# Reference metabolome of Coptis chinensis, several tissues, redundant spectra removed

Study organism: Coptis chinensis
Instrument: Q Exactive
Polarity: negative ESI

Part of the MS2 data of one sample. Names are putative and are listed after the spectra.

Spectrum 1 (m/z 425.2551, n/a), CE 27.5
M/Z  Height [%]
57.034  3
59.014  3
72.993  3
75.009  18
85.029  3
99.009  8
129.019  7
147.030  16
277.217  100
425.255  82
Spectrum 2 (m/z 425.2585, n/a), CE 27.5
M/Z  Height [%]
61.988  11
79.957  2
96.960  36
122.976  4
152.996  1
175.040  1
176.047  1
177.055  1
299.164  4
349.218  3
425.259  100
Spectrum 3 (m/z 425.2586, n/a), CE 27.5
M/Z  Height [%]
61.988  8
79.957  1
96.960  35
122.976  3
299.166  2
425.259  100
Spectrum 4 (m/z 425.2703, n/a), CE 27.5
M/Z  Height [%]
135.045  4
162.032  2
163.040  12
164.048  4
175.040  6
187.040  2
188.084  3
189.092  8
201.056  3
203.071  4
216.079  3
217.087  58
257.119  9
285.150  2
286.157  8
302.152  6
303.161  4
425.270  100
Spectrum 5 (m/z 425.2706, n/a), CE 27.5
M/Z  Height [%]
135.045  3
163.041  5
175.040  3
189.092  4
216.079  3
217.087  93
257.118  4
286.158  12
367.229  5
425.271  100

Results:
1 (425.2551): C23H37O7-; most likely C23H38O7 as [M-H]-. No structure assigned. Likely class: Fatty Acyls.
Candidates for C23H38O7 [M-H]-, with the chance of each: CCC=CCC=CCC=CCCCCCCCC(=O)OCC(O)C(O)C(O)C(=O)O (in silico): 12%; something else: 88%
2 (425.2585): Ion formula C20H41O7S-; adduct and structure open. Likely class: Organic sulfuric acids and derivatives.
3 (425.2586): Ion formula C20H41O7S-; adduct and structure open. Likely class: Organic sulfuric acids and derivatives.
4 (425.2703): C27H37O4-; most likely C27H38O4 as [M-H]-. No structure assigned. Likely class: Prenol lipids.
5 (425.2706): C27H37O4-; most likely C27H38O4 as [M-H]-. No structure assigned. Likely class: Prenol lipids.
